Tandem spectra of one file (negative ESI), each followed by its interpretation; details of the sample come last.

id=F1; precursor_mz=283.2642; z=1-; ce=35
57.0341 / 8 [C3H5O-]
59.0134 / 30 [C2H3O2-]
80.9650 / 9
99.1166 / 9 [C7H15- (C11H20O2 lost)]
103.0395 / 14
268.0554 / 16
283.2636 / 999 [C18H35O2- precursor]
-> Ion formula C18H35O2-; adduct and structure open. Possibly formed in the source. Retention time: 5.0 min.

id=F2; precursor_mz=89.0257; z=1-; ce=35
41.0028 / 269 [C2HO- (CH4O2 lost)]
43.0185 / 999 [C2H3O- (CH2O2 lost)]
71.0134 / 31
89.0239 / 491 [C3H5O3- precursor]
-> Ion formula C3H5O3-; adduct and structure open. Retention time: 5.0 min.

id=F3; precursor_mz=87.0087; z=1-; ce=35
41.0029 / 999 [C2HO- (CH2O2 lost)]
41.9982 / 88
43.0185 / 407 [C2H3O- (CO2 lost)]
43.0660 / 38
50.9898 / 35
59.0135 / 65 [C2H3O2- (CO lost)]
84.8673 / 32
87.0083 / 834 [C3H3O3- precursor]
-> Ion formula C3H3O3-; adduct and structure open. Retention time: 5.0 min.

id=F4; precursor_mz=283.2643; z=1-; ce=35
59.0135 / 999 [C2H3O2-]
89.1153 / 336
138.8819 / 316
226.0803 / 288
-> Ion formula C18H35O2-; adduct and structure open. Possibly formed in the source. Retention time: 5.0 min.

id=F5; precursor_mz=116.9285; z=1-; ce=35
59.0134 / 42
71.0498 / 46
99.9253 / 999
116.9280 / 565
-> Unknown. Retention time: 5.0 min.

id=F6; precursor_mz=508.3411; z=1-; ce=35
78.9586 / 53 [O3P-]
152.9952 / 21
168.0424 / 26
224.0685 / 91 [C7H15NO5P-]
242.0791 / 21
283.2630 / 999 [C18H35O2-]
284.2664 / 33
508.3394 / 69 [C25H51NO7P- precursor]
-> Ion formula C25H51NO7P-; adduct and structure open. Class: Glycerophospholipids. Possibly formed in the source. Retention time: 5.0 min.

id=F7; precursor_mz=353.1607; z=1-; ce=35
57.0342 / 41 [C3H5O-]
59.0135 / 216 [C2H3O2-]
71.0135 / 154 [C3H3O2-]
75.0084 / 86 [C2H3O3-]
85.0291 / 257 [C4H5O2-]
87.0083 / 76 [C3H3O3-]
95.0134 / 109 [C5H3O2-]
99.0083 / 134 [C4H3O3-]
113.0239 / 455 [C5H5O3-]
117.0188 / 47 [C4H5O4-]
129.0188 / 39
175.0242 / 48 [C6H7O6- (C12H18O lost)]
177.1278 / 999 [C12H17O- (C6H8O6 lost)]
353.1595 / 41 [C18H25O7- precursor]
-> Likely formula C18H26O7 ([M-H]-, ion C18H25O7-). Class: Organooxygen compounds. Retention time: 5.0 min.
Candidates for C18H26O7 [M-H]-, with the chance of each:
Propofol .beta.-Glucuronide, CC(C)c1cccc(C(C)C)c1OC1OC(C(=O)O)C(O)C(O)C1O: 50%
CCCCCCc1ccc(OC2OC(C(=O)O)C(O)C(O)C2O)cc1 (in silico): 3%
other: 47%

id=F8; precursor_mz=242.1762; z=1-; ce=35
59.0134 / 305 [C2H3O2- (C11H21NO lost)]
59.0149 / 86
61.9879 / 736
68.9955 / 191
78.9587 / 179
93.1109 / 76
112.9852 / 156
141.9603 / 87
160.1406 / 92
181.1591 / 704 [C12H21O- (CH3NO2 lost)]
209.7570 / 81
225.1487 / 453 [C13H21O3- (NH3 lost)]
230.9589 / 82
242.1752 / 999 [C13H24NO3- precursor]
-> Ion formula C13H24NO3-; adduct and structure open. Retention time: 5.0 min.

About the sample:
Sample origin: Homo sapiens
Acquired on: Thermo Orbitrap Fusion Lumos Tribrid
Study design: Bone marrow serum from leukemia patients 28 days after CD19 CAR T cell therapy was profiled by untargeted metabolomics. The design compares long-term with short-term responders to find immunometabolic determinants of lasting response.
This injection: treatment: CD19 CAR T cell therapy; method: HILIC negative; time: day 28 after CAR T infusion; material: bone marrow serum; clinical group: leukemia, short-term responder to CD19 CAR T therapy
Study: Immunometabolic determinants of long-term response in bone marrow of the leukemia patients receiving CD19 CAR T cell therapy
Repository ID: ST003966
